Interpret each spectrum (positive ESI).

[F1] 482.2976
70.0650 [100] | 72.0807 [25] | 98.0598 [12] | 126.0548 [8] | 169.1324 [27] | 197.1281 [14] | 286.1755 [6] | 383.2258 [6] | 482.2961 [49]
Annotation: C23H40N5O6+; most likely C23H39N5O6 as [M+H]+. No structure assigned. Class: Polypeptides. Eluted at 3.8 min.
Annotated peaks: 482.2961 C23H40N5O6+ (precursor); 286.1755 C13H24N3O4+; 197.1281 C10H17N2O2+; 169.1324 C9H17N2O+; 126.0548 C6H8NO2+; 98.0598 C5H8NO+; 72.0807 C4H10N+; 70.0650 C4H8N+
Ranked candidates for C23H39N5O6 [M+H]+: CC(NC(=O)C(NC(=O)C1CCCN1C(=O)C1CCCN1C(=O)C(N)C(C)C)C(C)C)C(=O)O (in silico), p=23%; none of these, p=77%

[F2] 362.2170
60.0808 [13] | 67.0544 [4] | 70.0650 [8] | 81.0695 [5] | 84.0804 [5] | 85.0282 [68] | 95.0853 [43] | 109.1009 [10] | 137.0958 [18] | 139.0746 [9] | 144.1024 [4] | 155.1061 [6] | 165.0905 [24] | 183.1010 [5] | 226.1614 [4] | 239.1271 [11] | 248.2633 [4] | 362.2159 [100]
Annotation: Composition C17H32NO7+; not identified further. Eluted at 3.6 min.
Annotated peaks: 362.2159 C17H32NO7+ (precursor); 183.1010 C10H15O3+; 165.0905 C10H13O2+; 155.1061 C9H15O2+; 144.1024 C7H14NO2+; 139.0746 C8H11O2+; 137.0958 C9H13O+; 109.1009 C8H13+; 95.0853 C7H11+; 85.0282 C4H5O2+; 84.0804 C5H10N+; 81.0695 C6H9+; 70.0650 C4H8N+; 67.0544 C5H7+; 60.0808 C3H10N+

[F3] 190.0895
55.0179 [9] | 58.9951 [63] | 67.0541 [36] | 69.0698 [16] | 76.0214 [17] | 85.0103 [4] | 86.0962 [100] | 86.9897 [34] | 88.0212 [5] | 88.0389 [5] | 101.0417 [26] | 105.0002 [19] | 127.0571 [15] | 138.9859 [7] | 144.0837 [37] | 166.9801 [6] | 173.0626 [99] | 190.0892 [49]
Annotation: C8H16NO2S+; most likely C8H15NO2S as [M+H]+. No structure assigned. Class: Carboxylic acids and derivatives. Eluted at 3.8 min.
Annotated peaks: 190.0892 C8H16NO2S+ (precursor); 173.0626 C8H13O2S+ (loss of NH3); 144.0837 C7H14NS+ (loss of CH2O2); 127.0571 C7H11S+ (loss of CH5NO2); 105.0002 C3H5O2S+ (loss of C5H11N); 101.0417 C5H9S+ (loss of C3H7NO2); 88.0389 C3H6NO2+; 88.0212 C3H6NS+; 86.9897 C3H3OS+; 86.0962 C5H12N+; 85.0103 C4H5S+; 76.0214 C2H6NS+; 69.0698 C5H9+; 67.0541 C5H7+; 58.9951 C2H3S+; 55.0179 C3H3O+
Ranked candidates for C8H15NO2S [M+H]+: 2-(2-methylpropyl)-1,3-thiazolidine-4-carboxylic acid, CC(C)CC1NC(C(=O)O)CS1, p=35%; 2-butyl-1,3-thiazolidine-4-carboxylic acid, CCCCC1NC(C(=O)O)CS1, p=17%; 2-butan-2-yl-1,3-thiazolidine-4-carboxylic acid, CCC(C)C1NC(C(=O)O)CS1, p=3%; none of these, p=45%

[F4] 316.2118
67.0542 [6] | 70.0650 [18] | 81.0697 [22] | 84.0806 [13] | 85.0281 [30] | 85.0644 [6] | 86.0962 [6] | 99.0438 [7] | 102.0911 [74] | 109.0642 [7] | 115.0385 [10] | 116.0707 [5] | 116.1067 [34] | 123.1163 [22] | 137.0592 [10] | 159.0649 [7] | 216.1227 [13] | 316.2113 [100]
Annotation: acylcarnitine; CAR 9:1;O; C16H29NO5; [M+H]+. Eluted at 3.5 min.
Annotated peaks: 316.2113 C16H30NO5+ (precursor); 216.1227 C10H18NO4+; 159.0649 C7H11O4+; 137.0592 C8H9O2+; 123.1163 C9H15+; 116.1067 C6H14NO+; 116.0707 C5H10NO2+; 115.0385 C5H7O3+; 109.0642 C7H9O+; 102.0911 C5H12NO+; 99.0438 C5H7O2+; 86.0962 C5H12N+; 85.0644 C5H9O+; 85.0281 C4H5O2+; 84.0806 C5H10N+; 81.0697 C6H9+; 70.0650 C4H8N+; 67.0542 C5H7+

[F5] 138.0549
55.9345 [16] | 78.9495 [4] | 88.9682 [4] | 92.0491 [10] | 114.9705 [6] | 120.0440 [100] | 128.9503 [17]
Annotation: Composition C7H8NO2+; not identified further. Class: Benzene and substituted derivatives. Eluted at 3.8 min.
Annotated peaks: 120.0440 C7H6NO+ (loss of H2O); 92.0491 C6H6N+ (loss of CH2O2)

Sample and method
Source: Mus musculus
Acquired on: Q Exactive
Title: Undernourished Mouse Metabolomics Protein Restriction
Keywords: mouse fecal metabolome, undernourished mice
